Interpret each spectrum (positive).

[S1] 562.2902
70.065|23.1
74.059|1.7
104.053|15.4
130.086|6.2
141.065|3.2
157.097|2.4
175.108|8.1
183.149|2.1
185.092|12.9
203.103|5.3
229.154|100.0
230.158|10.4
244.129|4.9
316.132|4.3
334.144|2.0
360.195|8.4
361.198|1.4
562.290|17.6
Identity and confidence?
C24H44N5O8S+; most likely C24H43N5O8S as [M+H]+. No structure assigned. It comes off at 258 s.
Fragment ions: 562.290 = precursor | 360.195 = C16H30N3O4S+ | 316.132 = C13H22N3O4S+ | 244.129 = C10H18N3O4+ | 229.154 = C11H21N2O3+ | 203.103 = C8H15N2O4+ | 185.092 = C8H13N2O3+ | 175.108 = C7H15N2O3+ | 130.086 = C6H12NO2+ | 104.053 = C4H10NS+ | 70.065 = C4H8N+
Structure candidates for C24H43N5O8S [M+H]+, most likely first: CSCCC(NC(=O)C(NC(=O)C(N)C(C)O)C(C)O)C(=O)N1CCCC1C(=O)NC(CC(C)C)C(=O)O (in silico) (0.07) | CCC(C)C(NC(=O)C1CCCN1C(=O)C(CCSC)NC(=O)C(NC(=O)C(N)C(C)O)C(C)O)C(=O)O (in silico) (0.05) | not listed (0.88)

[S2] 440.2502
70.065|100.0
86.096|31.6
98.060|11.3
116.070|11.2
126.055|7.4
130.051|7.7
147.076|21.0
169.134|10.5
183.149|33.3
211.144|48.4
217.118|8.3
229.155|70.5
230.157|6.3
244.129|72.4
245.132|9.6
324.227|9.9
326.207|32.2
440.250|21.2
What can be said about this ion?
C20H34N5O6+; most likely C20H33N5O6 as [M+H]+. No structure assigned. It comes off at 258 s.
Fragment ions: 440.250 = precursor | 326.207 = C16H28N3O4+ | 324.227 = C17H30N3O3+ | 244.129 = C10H18N3O4+ | 229.155 = C11H21N2O3+ | 217.118 = C9H17N2O4+ | 211.144 = C11H19N2O2+ | 183.149 = C10H19N2O+ | 169.134 = C9H17N2O+ | 147.076 = C5H11N2O3+ | 126.055 = C6H8NO2+ | 116.070 = C5H10NO2+ | 98.060 = C5H8NO+ | 86.096 = C5H12N+ | 70.065 = C4H8N+
Structure candidates for C20H33N5O6 [M+H]+, most likely first: CC(C)C(NC(=O)C1CCCN1)C(=O)N1CCCC1C(=O)NC(CCC(N)=O)C(=O)O (in silico) (0.07) | CC(C)C(N)C(=O)N1CCCC1C(=O)N1CCCC1C(=O)NC(CCC(N)=O)C(=O)O (in silico) (0.03) | not listed (0.90)

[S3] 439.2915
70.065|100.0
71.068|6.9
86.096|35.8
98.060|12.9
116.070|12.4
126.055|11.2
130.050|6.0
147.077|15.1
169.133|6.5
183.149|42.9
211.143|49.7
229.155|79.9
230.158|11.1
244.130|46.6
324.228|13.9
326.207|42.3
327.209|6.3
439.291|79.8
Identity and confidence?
C22H39N4O5+; most likely C22H38N4O5 as [M+H]+. No structure assigned. Likely class: Polypeptides. It comes off at 260 s.
Fragment ions: 439.291 = precursor | 326.207 = C16H28N3O4+ | 324.228 = C17H30N3O3+ | 229.155 = C11H21N2O3+ | 211.143 = C11H19N2O2+ | 183.149 = C10H19N2O+ | 169.133 = C9H17N2O+ | 147.077 = C5H11N2O3+ | 130.050 = C5H8NO3+ | 126.055 = C6H8NO2+ | 116.070 = C5H10NO2+ | 98.060 = C5H8NO+ | 86.096 = C5H12N+ | 70.065 = C4H8N+
Structure candidates for C22H38N4O5 [M+H]+, most likely first: CC(C)CC(N)C(=O)N1CCCC1C(=O)N1CCCC1C(=O)NC(CC(C)C)C(=O)O (0.04) | CCC(C)C(NC(=O)C1CCCN1C(=O)C1CCCN1C(=O)C(N)CC(C)C)C(=O)O (in silico) (0.04) | CCC(C)C(N)C(=O)N1CCCC1C(=O)N1CCCC1C(=O)NC(C(=O)O)C(C)CC (in silico) (0.03) | CCC(C)C(N)C(=O)N1CCCC1C(=O)N1CCCC1C(=O)NC(CC(C)C)C(=O)O (in silico) (0.03) | not listed (0.86)

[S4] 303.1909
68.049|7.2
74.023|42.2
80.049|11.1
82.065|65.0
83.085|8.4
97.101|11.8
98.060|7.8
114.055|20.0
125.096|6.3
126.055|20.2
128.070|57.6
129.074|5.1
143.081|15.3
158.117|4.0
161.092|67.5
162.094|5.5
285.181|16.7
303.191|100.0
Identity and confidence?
Ion formula C14H27N2O5+; adduct and structure open. It comes off at 265 s.
Fragment ions: 303.191 = precursor | 285.181 = C14H25N2O4+ (H2O lost) | 161.092 = C6H13N2O3+ | 158.117 = C8H16NO2+ | 143.081 = C6H11N2O2+ | 128.070 = C6H10NO2+ | 126.055 = C6H8NO2+ | 125.096 = C8H13O+ | 114.055 = C5H8NO2+ | 98.060 = C5H8NO+ | 97.101 = C7H13+ | 83.085 = C6H11+ | 82.065 = C5H8N+ | 80.049 = C5H6N+ | 74.023 = C2H4NO2+ | 68.049 = C4H6N+

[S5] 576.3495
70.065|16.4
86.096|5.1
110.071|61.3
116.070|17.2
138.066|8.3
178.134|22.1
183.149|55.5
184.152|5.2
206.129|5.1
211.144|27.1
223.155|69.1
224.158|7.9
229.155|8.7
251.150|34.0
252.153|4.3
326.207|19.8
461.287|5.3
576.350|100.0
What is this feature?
C28H46N7O6+; most likely C28H45N7O6 as [M+H]+. No structure assigned. Likely class: Polypeptides. It comes off at 267 s.
Fragment ions: 576.350 = precursor | 251.150 = C12H19N4O2+ | 229.155 = C11H21N2O3+ | 223.155 = C11H19N4O+ | 211.144 = C11H19N2O2+ | 206.129 = C11H16N3O+ | 183.149 = C10H19N2O+ | 178.134 = C10H16N3+ | 138.066 = C6H8N3O+ | 116.070 = C5H10NO2+ | 110.071 = C5H8N3+ | 86.096 = C5H12N+ | 70.065 = C4H8N+
Structure candidates for C28H45N7O6 [M+H]+, most likely first: CC(C)CC(NC(=O)C1CCCN1C(=O)C(CC(C)C)NC(=O)C(N)Cc1cnc[nH]1)C(=O)N1CCCC1C(=O)O (0.30) | CC(C)CC(N)C(=O)NC(Cc1cnc[nH]1)C(=O)N1CCCC1C(=O)NC(CC(C)C)C(=O)N1CCCC1C(=O)O (in silico) (0.04) | not listed (0.66)

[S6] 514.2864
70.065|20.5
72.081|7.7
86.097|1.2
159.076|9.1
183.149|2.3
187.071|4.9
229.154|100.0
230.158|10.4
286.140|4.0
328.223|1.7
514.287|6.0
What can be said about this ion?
C23H40N5O8+; most likely C23H39N5O8 as [M+H]+. No structure assigned. It comes off at 267 s.
Fragment ions: 514.287 = precursor | 229.154 = C11H21N2O3+ | 187.071 = C7H11N2O4+ | 159.076 = C6H11N2O3+ | 72.081 = C4H10N+ | 70.065 = C4H8N+

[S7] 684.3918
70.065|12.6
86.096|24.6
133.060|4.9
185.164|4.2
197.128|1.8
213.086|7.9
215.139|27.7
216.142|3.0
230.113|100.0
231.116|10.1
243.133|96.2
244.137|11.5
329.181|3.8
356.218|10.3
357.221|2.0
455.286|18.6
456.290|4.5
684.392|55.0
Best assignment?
C31H54N7O10+; most likely C31H53N7O10 as [M+H]+. No structure assigned. Likely class: Carboxylic acids and derivatives. It comes off at 282 s.
Fragment ions: 684.392 = precursor | 455.286 = C22H39N4O6+ | 243.133 = C11H19N2O4+ | 230.113 = C9H16N3O4+ | 215.139 = C10H19N2O3+ | 213.086 = C9H13N2O4+ | 185.164 = C10H21N2O+ | 133.060 = C4H9N2O3+ | 86.096 = C5H12N+ | 70.065 = C4H8N+

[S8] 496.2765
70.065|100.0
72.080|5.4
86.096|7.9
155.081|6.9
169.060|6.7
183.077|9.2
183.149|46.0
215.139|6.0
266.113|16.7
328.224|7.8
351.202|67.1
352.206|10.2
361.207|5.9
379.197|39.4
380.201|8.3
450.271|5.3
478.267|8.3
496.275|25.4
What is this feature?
C23H38N5O7+; most likely C23H37N5O7 as [M+H]+. No structure assigned. Likely class: Polypeptides. It comes off at 287 s.
Fragment ions: 496.275 = precursor | 450.271 = C22H36N5O5+ (CH2O2 lost) | 379.197 = C18H27N4O5+ | 361.207 = C15H29N4O6+ | 351.202 = C17H27N4O4+ | 266.113 = C12H16N3O4+ | 215.139 = C10H19N2O3+ | 183.149 = C10H19N2O+ | 183.077 = C8H11N2O3+ | 169.060 = C7H9N2O3+ | 155.081 = C7H11N2O2+ | 86.096 = C5H12N+ | 72.080 = C4H10N+ | 70.065 = C4H8N+
Structure candidates for C23H37N5O7 [M+H]+, most likely first: CCC(C)C(NC(=O)C1CCCN1C(=O)CNC(=O)C1CCC(=O)N1)C(=O)NC(C(=O)O)C(C)C (in silico) (0.08) | CC(C)CC(NC(=O)C1CCCN1C(=O)CNC(=O)C1CCC(=O)N1)C(=O)NC(C(=O)O)C(C)C (in silico) (0.06) | not listed (0.86)

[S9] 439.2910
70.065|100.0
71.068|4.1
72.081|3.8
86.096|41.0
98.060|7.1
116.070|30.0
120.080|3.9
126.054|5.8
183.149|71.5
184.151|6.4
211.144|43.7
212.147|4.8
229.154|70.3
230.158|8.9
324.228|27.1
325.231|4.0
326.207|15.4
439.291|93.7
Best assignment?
C22H39N4O5+; most likely C22H38N4O5 as [M+H]+. No structure assigned. It comes off at 296 s.
Fragment ions: 439.291 = precursor | 326.207 = C16H28N3O4+ | 324.228 = C17H30N3O3+ | 229.154 = C11H21N2O3+ | 211.144 = C11H19N2O2+ | 183.149 = C10H19N2O+ | 126.054 = C6H8NO2+ | 116.070 = C5H10NO2+ | 98.060 = C5H8NO+ | 86.096 = C5H12N+ | 70.065 = C4H8N+
Structure candidates for C22H38N4O5 [M+H]+, most likely first: CC(C)CC(N)C(=O)N1CCCC1C(=O)N1CCCC1C(=O)NC(CC(C)C)C(=O)O (0.04) | CCC(C)C(NC(=O)C1CCCN1C(=O)C1CCCN1C(=O)C(N)CC(C)C)C(=O)O (in silico) (0.04) | CCC(C)C(N)C(=O)N1CCCC1C(=O)N1CCCC1C(=O)NC(C(=O)O)C(C)CC (in silico) (0.03) | CCC(C)C(N)C(=O)N1CCCC1C(=O)N1CCCC1C(=O)NC(CC(C)C)C(=O)O (in silico) (0.03) | not listed (0.86)

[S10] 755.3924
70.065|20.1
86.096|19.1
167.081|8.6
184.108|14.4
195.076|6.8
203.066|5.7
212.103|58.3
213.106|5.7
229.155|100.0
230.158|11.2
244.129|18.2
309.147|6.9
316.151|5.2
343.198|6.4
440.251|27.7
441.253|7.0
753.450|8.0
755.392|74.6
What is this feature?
C33H55N8O12+; most likely C33H54N8O12 as [M+H]+. No structure assigned. It comes off at 296 s.
Fragment ions: 755.392 = precursor | 309.147 = C20H21O3+ | 244.129 = C10H18N3O4+ | 229.155 = C11H21N2O3+ | 212.103 = C9H14N3O3+ | 203.066 = C7H11N2O5+ | 195.076 = C9H11N2O3+ | 184.108 = C8H14N3O2+ | 167.081 = C8H11N2O2+ | 86.096 = C5H12N+ | 70.065 = C4H8N+

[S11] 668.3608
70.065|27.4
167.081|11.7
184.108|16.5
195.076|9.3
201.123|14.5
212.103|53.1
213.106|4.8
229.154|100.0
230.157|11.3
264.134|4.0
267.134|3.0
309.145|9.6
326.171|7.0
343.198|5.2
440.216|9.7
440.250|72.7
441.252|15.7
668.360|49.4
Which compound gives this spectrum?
C30H50N7O10+; most likely C30H49N7O10 as [M+H]+. No structure assigned. It comes off at 299 s.
Fragment ions: 668.360 = precursor | 343.198 = C15H27N4O5+ | 309.145 = C16H17N6O+ | 229.154 = C11H21N2O3+ | 212.103 = C9H14N3O3+ | 201.123 = C9H17N2O3+ | 195.076 = C9H11N2O3+ | 184.108 = C8H14N3O2+ | 167.081 = C8H11N2O2+ | 70.065 = C4H8N+

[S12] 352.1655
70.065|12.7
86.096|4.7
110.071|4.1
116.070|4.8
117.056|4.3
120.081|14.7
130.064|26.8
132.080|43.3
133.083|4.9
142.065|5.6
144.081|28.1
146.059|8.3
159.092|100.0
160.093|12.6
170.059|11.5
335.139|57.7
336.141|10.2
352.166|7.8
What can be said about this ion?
Putatively Trp-Phe (C20H21N3O3, [M+H]+): NC(Cc1c[nH]c2ccccc12)C(=O)NC(Cc1ccccc1)C(=O)O. It comes off at 309 s.
Fragment ions: 352.166 = precursor | 335.139 = C20H19N2O3+ (NH3 lost) | 170.059 = C11H8NO+ | 159.092 = C10H11N2+ tryptophan immonium | 146.059 = C9H8NO+ | 144.081 = C10H10N+ | 142.065 = C10H8N+ | 132.080 = C9H10N+ from *Cc1c[nH]c2ccccc12 | 130.064 = C9H8N+ indolylmethyl (quinolinium) | 120.081 = C8H10N+ phenylalanine immonium

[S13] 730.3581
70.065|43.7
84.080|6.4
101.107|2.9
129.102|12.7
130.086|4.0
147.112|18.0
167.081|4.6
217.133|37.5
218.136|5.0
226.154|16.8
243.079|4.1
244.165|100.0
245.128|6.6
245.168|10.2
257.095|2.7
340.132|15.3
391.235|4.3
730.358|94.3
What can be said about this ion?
C35H52N7O8S+; most likely C35H51N7O8S as [M+H]+. No structure assigned. Likely class: Carboxylic acids and derivatives. It comes off at 310 s.
Fragment ions: 730.358 = precursor | 245.128 = C14H17N2O2+ | 244.165 = C11H22N3O3+ | 226.154 = C11H20N3O2+ | 217.133 = C13H17N2O+ | 167.081 = C8H11N2O2+ | 147.112 = C6H15N2O2+ | 129.102 = C6H13N2O+ | 84.080 = C5H10N+ | 70.065 = C4H8N+

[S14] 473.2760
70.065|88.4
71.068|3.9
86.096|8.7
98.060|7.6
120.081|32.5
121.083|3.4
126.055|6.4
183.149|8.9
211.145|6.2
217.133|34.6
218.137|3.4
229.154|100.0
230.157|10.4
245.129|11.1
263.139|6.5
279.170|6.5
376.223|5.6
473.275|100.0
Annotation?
C25H37N4O5+; most likely C25H36N4O5 as [M+H]+. No structure assigned. It comes off at 317 s.
Fragment ions: 473.275 = precursor | 279.170 = C15H23N2O3+ | 263.139 = C14H19N2O3+ | 245.129 = C14H17N2O2+ | 229.154 = C11H21N2O3+ | 217.133 = C13H17N2O+ | 211.145 = C11H19N2O2+ | 183.149 = C10H19N2O+ | 126.055 = C6H8NO2+ | 120.081 = C8H10N+ | 98.060 = C5H8NO+ | 86.096 = C5H12N+ | 70.065 = C4H8N+
Structure candidates for C25H36N4O5 [M+H]+, most likely first: CCC(C)C(NC(=O)C1CCCN1C(=O)C(Cc1ccccc1)NC(=O)C1CCCN1)C(=O)O (in silico) (0.16) | CC(C)CC(NC(=O)C1CCCN1C(=O)C(Cc1ccccc1)NC(=O)C1CCCN1)C(=O)O (in silico) (0.05) | not listed (0.79)

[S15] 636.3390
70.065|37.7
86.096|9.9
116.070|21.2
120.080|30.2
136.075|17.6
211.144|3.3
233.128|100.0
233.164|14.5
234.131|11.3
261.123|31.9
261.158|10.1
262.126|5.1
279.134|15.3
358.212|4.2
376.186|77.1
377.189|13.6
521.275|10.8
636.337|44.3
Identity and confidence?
C34H46N5O7+; most likely C34H45N5O7 as [M+H]+. No structure assigned. It comes off at 328 s.
Fragment ions: 636.337 = precursor | 521.275 = C29H37N4O5+ | 376.186 = C19H26N3O5+ | 358.212 = C20H28N3O3+ | 279.134 = C14H19N2O4+ | 261.123 = C14H17N2O3+ | 233.164 = C14H21N2O+ | 233.128 = C13H17N2O2+ | 136.075 = C8H10NO+ | 120.080 = C8H10N+ | 116.070 = C5H10NO2+ | 86.096 = C5H12N+ | 70.065 = C4H8N+
Structure candidates for C34H45N5O7 [M+H]+, most likely first: CCC(C)C(NC(=O)C(N)Cc1ccccc1)C(=O)N1CCCC1C(=O)NC(Cc1ccc(O)cc1)C(=O)N1CCCC1C(=O)O (in silico) (0.07) | CC(C)CC(NC(=O)C(N)Cc1ccccc1)C(=O)N1CCCC1C(=O)NC(Cc1ccc(O)cc1)C(=O)N1CCCC1C(=O)O (in silico) (0.03) | not listed (0.90)

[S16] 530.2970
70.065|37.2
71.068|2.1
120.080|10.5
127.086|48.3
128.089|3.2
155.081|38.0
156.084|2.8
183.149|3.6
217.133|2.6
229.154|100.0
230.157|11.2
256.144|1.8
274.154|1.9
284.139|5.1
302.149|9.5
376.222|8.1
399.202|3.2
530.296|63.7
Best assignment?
C27H40N5O6+; most likely C27H39N5O6 as [M+H]+. No structure assigned. Likely class: Polypeptides. It comes off at 341 s.
Fragment ions: 530.296 = precursor | 376.222 = C20H30N3O4+ | 302.149 = C16H20N3O3+ | 284.139 = C16H18N3O2+ | 229.154 = C11H21N2O3+ | 155.081 = C7H11N2O2+ | 127.086 = C6H11N2O+ | 120.080 = C8H10N+ | 70.065 = C4H8N+
Structure candidates for C27H39N5O6 [M+H]+, most likely first: CCC(C)C(NC(=O)C1CCCN1C(=O)C(Cc1ccccc1)NC(=O)C1CCCN1C(=O)CN)C(=O)O (0.49) | CC(C)CC(NC(=O)C1CCCN1C(=O)C(Cc1ccccc1)NC(=O)C1CCCN1C(=O)CN)C(=O)O (0.21) | not listed (0.30)

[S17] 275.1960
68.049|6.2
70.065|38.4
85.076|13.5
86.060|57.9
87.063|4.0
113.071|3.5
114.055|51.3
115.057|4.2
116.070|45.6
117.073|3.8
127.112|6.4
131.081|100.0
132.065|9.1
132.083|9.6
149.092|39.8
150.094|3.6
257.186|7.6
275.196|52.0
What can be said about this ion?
C13H27N2O4+; most likely C13H26N2O4 as [M+H]+. No structure assigned. It comes off at 344 s.
Fragment ions: 275.196 = precursor | 257.186 = C13H25N2O3+ (H2O lost) | 149.092 = C5H13N2O3+ | 132.065 = C5H10NO3+ | 131.081 = C5H11N2O2+ | 127.112 = C8H15O+ | 116.070 = C5H10NO2+ | 114.055 = C5H8NO2+ | 86.060 = C4H8NO+ | 85.076 = C4H9N2+ | 70.065 = C4H8N+ | 68.049 = C4H6N+
Structure candidates for C13H26N2O4 [M+H]+, most likely first: CCCCCCCC(=O)N(O)CCCC(N)C(=O)O (in silico) (0.13) | not listed (0.87)

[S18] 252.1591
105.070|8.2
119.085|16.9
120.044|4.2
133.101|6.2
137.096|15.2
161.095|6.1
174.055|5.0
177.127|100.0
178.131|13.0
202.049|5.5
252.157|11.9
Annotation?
Ion formula C14H22NO3+; adduct and structure open. It comes off at 373 s.
Fragment ions: 252.157 = precursor | 177.127 = C12H17O+ (C2H5NO2 lost) | 161.095 = C11H13O+ (C3H9NO2 lost) | 137.096 = C9H13O+ | 133.101 = C10H13+ | 120.044 = C7H6NO+ | 119.085 = C9H11+ | 105.070 = C8H9+

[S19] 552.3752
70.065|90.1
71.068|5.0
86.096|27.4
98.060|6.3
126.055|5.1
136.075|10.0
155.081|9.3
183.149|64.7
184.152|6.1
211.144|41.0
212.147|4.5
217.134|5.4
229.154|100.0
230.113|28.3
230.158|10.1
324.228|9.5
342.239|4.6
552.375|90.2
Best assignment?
C28H50N5O6+; most likely C28H49N5O6 as [M+H]+. No structure assigned. Likely class: Carboxylic acids and derivatives. It comes off at 383 s.
Fragment ions: 552.375 = precursor | 342.239 = C17H32N3O4+ | 324.228 = C17H30N3O3+ | 230.113 = C9H16N3O4+ | 229.154 = C11H21N2O3+ | 217.134 = C13H17N2O+ | 211.144 = C11H19N2O2+ | 183.149 = C10H19N2O+ | 155.081 = C7H11N2O2+ | 136.075 = C8H10NO+ | 126.055 = C6H8NO2+ | 98.060 = C5H8NO+ | 86.096 = C5H12N+ | 70.065 = C4H8N+
Structure candidates for C28H49N5O6 [M+H]+, most likely first: CC(C)CC(N)C(=O)N1CCCC1C(=O)NC(CC(C)C)C(=O)N1CCCC1C(=O)NC(CC(C)C)C(=O)O (0.23) | CCC(C)C(N)C(=O)N1CCCC1C(=O)NC(C(=O)N1CCCC1C(=O)NC(C(=O)O)C(C)CC)C(C)CC (in silico) (0.08) | not listed (0.69)

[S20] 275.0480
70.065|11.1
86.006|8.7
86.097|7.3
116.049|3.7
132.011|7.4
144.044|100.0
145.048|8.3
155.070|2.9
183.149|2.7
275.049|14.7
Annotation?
C13H11N2O3S+; most likely C13H10N2O3S as [M+H]+. No structure assigned. It comes off at 383 s.
Fragment ions: 275.049 = precursor | 144.044 = C9H6NO+ | 132.011 = C4H6NO2S+ | 86.006 = C3H4NS+
Structure candidates for C13H10N2O3S [M+H]+, most likely first: Indolokine A4, O=C(C1=NC(C(=O)O)CS1)c1c[nH]c2ccccc12 (0.49) | not listed (0.51)

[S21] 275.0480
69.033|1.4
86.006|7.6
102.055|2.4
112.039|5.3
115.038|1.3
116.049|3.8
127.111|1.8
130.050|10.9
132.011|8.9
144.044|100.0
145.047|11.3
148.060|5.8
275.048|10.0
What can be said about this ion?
C13H11N2O3S+; most likely C13H10N2O3S as [M+H]+. No structure assigned. It comes off at 411 s.
Fragment ions: 275.048 = precursor | 144.044 = C9H6NO+ | 132.011 = C4H6NO2S+ | 112.039 = C5H6NO2+ | 86.006 = C3H4NS+
Structure candidates for C13H10N2O3S [M+H]+, most likely first: Indolokine A4, O=C(C1=NC(C(=O)O)CS1)c1c[nH]c2ccccc12 (0.49) | not listed (0.51)

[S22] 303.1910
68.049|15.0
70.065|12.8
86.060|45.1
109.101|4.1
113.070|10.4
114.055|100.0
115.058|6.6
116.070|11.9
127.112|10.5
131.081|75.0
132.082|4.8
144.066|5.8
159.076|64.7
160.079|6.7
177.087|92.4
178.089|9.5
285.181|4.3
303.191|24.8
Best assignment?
C14H27N2O5+; most likely C14H26N2O5 as [M+H]+. No structure assigned. It comes off at 418 s.
Fragment ions: 303.191 = precursor | 285.181 = C14H25N2O4+ (H2O lost) | 177.087 = C6H13N2O4+ | 159.076 = C6H11N2O3+ | 144.066 = C6H10NO3+ | 131.081 = C5H11N2O2+ | 127.112 = C8H15O+ | 116.070 = C5H10NO2+ | 114.055 = C5H8NO2+ | 113.070 = C5H9N2O+ | 109.101 = C8H13+ | 86.060 = C4H8NO+ | 70.065 = C4H8N+ | 68.049 = C4H6N+

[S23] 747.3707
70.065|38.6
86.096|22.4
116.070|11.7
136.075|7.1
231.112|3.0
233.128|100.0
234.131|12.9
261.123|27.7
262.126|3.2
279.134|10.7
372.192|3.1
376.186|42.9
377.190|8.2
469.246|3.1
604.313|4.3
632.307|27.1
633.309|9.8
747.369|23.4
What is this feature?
C39H51N6O9+; most likely C39H50N6O9 as [M+H]+. No structure assigned. It comes off at 419 s.
Fragment ions: 747.369 = precursor | 632.307 = C34H42N5O7+ | 376.186 = C19H26N3O5+ | 261.123 = C14H17N2O3+ | 233.128 = C13H17N2O2+ | 136.075 = C8H10NO+ | 116.070 = C5H10NO2+ | 86.096 = C5H12N+ | 70.065 = C4H8N+
Structure candidates for C39H50N6O9 [M+H]+, most likely first: CC(C)CC(NC(=O)C(Cc1ccccc1)NC(=O)C1CCC(=O)N1)C(=O)N1CCCC1C(=O)NC(Cc1ccc(O)cc1)C(=O)N1CCCC1C(=O)O (in silico) (0.16) | not listed (0.84)

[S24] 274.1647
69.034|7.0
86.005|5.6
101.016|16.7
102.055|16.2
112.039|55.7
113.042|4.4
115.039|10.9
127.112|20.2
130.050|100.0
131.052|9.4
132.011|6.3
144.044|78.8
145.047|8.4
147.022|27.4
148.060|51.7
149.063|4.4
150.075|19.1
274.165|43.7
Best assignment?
C13H24NO5+; most likely C13H23NO5 as [M+H]+. No structure assigned. It comes off at 422 s.
Fragment ions: 274.165 = precursor | 150.075 = C5H12NO4+ | 148.060 = C5H10NO4+ | 144.044 = C9H6NO+ | 130.050 = C5H8NO3+ | 127.112 = C8H15O+ | 115.039 = C5H7O3+ | 112.039 = C5H6NO2+ | 102.055 = C4H8NO2+ | 69.034 = C4H5O+
Structure candidates for C13H23NO5 [M+H]+, most likely first: Glu-C8:0, CCCCCCCC(=O)NC(CCC(=O)O)C(=O)O (0.33) | not listed (0.67)

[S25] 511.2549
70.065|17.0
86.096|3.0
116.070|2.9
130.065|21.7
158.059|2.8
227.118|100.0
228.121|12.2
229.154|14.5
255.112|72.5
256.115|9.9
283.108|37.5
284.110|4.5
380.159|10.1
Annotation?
C27H35N4O6+; most likely C27H34N4O6 as [M+H]+. No structure assigned. It comes off at 432 s.
Fragment ions: 380.159 = C21H22N3O4+ | 283.108 = C16H15N2O3+ | 255.112 = C15H15N2O2+ | 229.154 = C11H21N2O3+ | 227.118 = C14H15N2O+ | 130.065 = C9H8N+ | 70.065 = C4H8N+

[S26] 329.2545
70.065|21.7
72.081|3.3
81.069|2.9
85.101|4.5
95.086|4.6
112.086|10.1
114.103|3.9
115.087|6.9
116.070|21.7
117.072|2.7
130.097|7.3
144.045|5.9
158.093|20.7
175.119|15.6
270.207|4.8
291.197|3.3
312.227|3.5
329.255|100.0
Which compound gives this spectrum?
C16H33N4O3+; most likely C16H32N4O3 as [M+H]+. No structure assigned. It comes off at 450 s.
Fragment ions: 329.255 = precursor | 312.227 = C16H30N3O3+ (NH3 lost) | 270.207 = C15H28NO3+ (CH5N3 lost) | 175.119 = C6H15N4O2+ | 158.093 = C6H12N3O2+ | 144.045 = C9H6NO+ | 130.097 = C5H12N3O+ | 116.070 = C5H10NO2+ | 115.087 = C5H11N2O+ | 114.103 = C5H12N3+ | 112.086 = C5H10N3+ | 95.086 = C7H11+ | 85.101 = C6H13+ | 81.069 = C6H9+ | 72.081 = C4H10N+ | 70.065 = C4H8N+

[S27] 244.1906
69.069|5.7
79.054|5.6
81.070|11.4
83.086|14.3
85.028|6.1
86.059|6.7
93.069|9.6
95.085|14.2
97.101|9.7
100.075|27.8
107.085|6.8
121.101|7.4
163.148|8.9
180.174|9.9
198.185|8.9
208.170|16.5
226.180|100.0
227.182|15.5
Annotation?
C13H26NO3+; most likely C13H25NO3 as [M+H]+. No structure assigned. It comes off at 464 s.
Fragment ions: 226.180 = C13H24NO2+ (H2O lost) | 208.170 = C13H22NO+ (2 H2O lost) | 198.185 = C12H24NO+ (CH2O2 lost) | 180.174 = C12H22N+ (CH2O2 + H2O lost) | 163.148 = C12H19+ (CH7NO3 lost) | 121.101 = C9H13+ | 107.085 = C8H11+ | 100.075 = C5H10NO+ | 97.101 = C7H13+ | 95.085 = C7H11+ | 93.069 = C7H9+ | 86.059 = C4H8NO+ | 85.028 = C4H5O2+ | 83.086 = C6H11+ | 81.070 = C6H9+ | 79.054 = C6H7+ | 69.069 = C5H9+
Structure candidates for C13H25NO3 [M+H]+, most likely first: 13-amino-13-oxotridecanoic acid, NC(=O)CCCCCCCCCCCC(=O)O (in silico) (0.21) | not listed (0.79)

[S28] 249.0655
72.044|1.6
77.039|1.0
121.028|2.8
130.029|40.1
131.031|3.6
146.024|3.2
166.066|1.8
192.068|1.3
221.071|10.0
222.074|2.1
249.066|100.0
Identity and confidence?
Level 2: Tryptanthrin | C15H8N2O2 | [M+H]+ | O=C1c2ccccc2-n2c1nc1ccccc1c2=O. It comes off at 477 s.
Fragment ions: 249.066 = precursor | 221.071 = C14H9N2O+ (CO lost) | 166.066 = C12H8N+ (C3HNO2 lost) | 121.028 = C7H5O2+

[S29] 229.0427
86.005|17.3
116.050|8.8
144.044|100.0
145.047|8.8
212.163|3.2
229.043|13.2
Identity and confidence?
C12H9N2OS+; most likely C12H8N2OS as [M+H]+. No structure assigned. It comes off at 478 s.
Fragment ions: 229.043 = precursor | 144.044 = C9H6NO+ (C3H3NS lost) | 116.050 = C8H6N+ | 86.005 = C3H4NS+
Structure candidates for C12H8N2OS [M+H]+, most likely first: Indothiazinone, O=C(c1nccs1)c1c[nH]c2ccccc12 (0.30) | O=C(c1cncs1)c1c[nH]c2ccccc12 (in silico) (0.06) | not listed (0.64)

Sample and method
Organism or sample type: Burkholderia cenocepacia
Mass spectrometer: impact II
Method: positive mode, impact II
Extract: C18 SPE
Medium: M9 minimal medium
Strain: J2315
Study: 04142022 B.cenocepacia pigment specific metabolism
